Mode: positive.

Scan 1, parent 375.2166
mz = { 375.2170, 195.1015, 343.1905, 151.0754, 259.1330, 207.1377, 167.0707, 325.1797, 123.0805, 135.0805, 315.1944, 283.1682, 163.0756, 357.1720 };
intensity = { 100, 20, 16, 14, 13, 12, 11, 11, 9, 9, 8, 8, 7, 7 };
assignment = ["precursor", "C11H15O3+", "C21H27O4+", "C9H11O2+", "C16H19O3+", "C13H19O2+", "C9H11O3+", "C21H25O3+", "C8H11O+", "C9H11O+", "C20H27O3+", "", "C10H11O2+", ""]
ID: Composition C22H31O5+; not identified further. Class: Prenol lipids. RT = 6.1 min.
Chance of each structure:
  0.20 COC1=CC(C)C2CC3OC(=O)CC4C(C)=C(OC)CC(C2(C)C1=O)C34C as [M+H]+
  0.13 Nigakilactone B, COC1=CC(C)C2CC3OC(=O)CC4C(C)C(OC)C(O)C(C2(C)C1=O)C34C as [M+H-H2O]+
  0.67 none of these

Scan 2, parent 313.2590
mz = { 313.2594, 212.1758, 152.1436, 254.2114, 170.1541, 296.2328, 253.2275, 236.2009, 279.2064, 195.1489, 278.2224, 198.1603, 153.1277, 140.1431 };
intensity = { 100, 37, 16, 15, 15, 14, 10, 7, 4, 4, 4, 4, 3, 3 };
assignment = ["precursor", "C11H22N3O+", "C10H18N+", "C15H28NO2+", "C10H20NO+", "C16H30N3O2+", "C15H29N2O+", "C15H26NO+", "", "C11H19N2O+", "C16H28N3O+", "C10H20N3O+", "C10H17O+", "C9H18N+"]
ID: Likely formula C16H32N4O2 ([M+H]+, ion C16H33N4O2+). RT = 6.2 min

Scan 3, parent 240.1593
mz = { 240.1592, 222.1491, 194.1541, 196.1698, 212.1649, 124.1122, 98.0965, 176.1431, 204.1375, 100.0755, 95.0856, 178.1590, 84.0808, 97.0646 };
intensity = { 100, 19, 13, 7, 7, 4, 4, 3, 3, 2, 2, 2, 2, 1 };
assignment = ["precursor", "C13H20NO2+", "C12H20NO+", "C12H22NO+", "C12H22NO2+", "C8H14N+", "C6H12N+", "C12H18N+", "C13H18NO+", "C5H10NO+", "C7H11+", "C12H20N+", "C5H10N+", "C6H9O+"]
ID: Composition C13H22NO3+; not identified further. RT = 6.2 min

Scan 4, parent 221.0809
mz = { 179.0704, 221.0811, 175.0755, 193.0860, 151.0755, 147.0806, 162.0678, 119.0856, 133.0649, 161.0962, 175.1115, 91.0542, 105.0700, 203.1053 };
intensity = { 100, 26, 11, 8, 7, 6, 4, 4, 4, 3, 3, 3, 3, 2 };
assignment = ["C10H11O3+", "precursor", "C11H11O2+", "C11H13O3+", "C9H11O2+", "C10H11O+", "", "", "", "", "", "", "", ""]
ID: Composition C12H13O4+; not identified further. RT = 6.3 min

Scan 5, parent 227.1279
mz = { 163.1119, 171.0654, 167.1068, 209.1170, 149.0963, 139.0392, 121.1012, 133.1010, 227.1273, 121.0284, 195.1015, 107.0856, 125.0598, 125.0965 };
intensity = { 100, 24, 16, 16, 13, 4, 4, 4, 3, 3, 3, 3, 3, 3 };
assignment = ["C11H15O+", "C8H11O4+", "C10H15O2+", "C12H17O3+", "C10H13O+", "", "", "", "precursor", "", "", "", "", ""]
ID: Composition C12H19O4+; not identified further. RT = 6.3 min

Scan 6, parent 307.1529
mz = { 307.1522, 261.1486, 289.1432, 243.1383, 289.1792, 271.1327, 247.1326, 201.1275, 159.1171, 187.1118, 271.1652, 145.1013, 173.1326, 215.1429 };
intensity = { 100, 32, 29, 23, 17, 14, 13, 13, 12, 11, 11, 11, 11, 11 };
assignment = ["precursor", "C16H21O3+", "C17H21O4+", "C16H19O2+", "", "C17H19O3+", "C15H19O3+", "C14H17O+", "C12H15+", "C13H15O+", "", "", "C13H17+", "C15H19O+"]
ID: Composition C17H23O5+; not identified further. RT = 6.3 min

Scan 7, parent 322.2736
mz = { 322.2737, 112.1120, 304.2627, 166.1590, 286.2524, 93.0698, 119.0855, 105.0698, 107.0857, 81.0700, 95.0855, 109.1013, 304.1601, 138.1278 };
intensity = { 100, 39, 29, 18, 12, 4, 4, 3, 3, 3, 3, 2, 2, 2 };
assignment = ["precursor", "C7H14N+", "C20H34NO+", "C11H20N+", "C20H32N+", "C7H9+", "C9H11+", "C8H9+", "C8H11+", "C6H9+", "C7H11+", "C8H13+", "", "C9H16N+"]
ID: Composition C20H36NO2+; not identified further. RT = 6.5 min.
Chance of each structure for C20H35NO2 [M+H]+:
  0.18 CCC(O)C(C)=CCC(C)C=C1CN2CCCCC2C(C)(O)C1
  0.82 none of these

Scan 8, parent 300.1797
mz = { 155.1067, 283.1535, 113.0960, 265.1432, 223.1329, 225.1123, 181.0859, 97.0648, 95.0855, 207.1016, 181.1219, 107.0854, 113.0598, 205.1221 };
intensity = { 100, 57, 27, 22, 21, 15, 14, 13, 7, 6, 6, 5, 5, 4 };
assignment = ["C9H15O2+", "C15H23O5+", "C7H13O+", "C15H21O4+", "C13H19O3+", "C12H17O4+", "C10H13O3+", "C6H9O+", "C7H11+", "C12H15O3+", "C11H17O2+", "C8H11+", "C6H9O2+", "C13H17O2+"]
ID: Likely formula C15H22O5 ([M+NH4]+, ion C15H26NO5+). RT = 6.5 min

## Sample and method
Source given for the study: environmental samples
Acquired on: Q Exactive
Material: seawater dissolved organic matter
Extract: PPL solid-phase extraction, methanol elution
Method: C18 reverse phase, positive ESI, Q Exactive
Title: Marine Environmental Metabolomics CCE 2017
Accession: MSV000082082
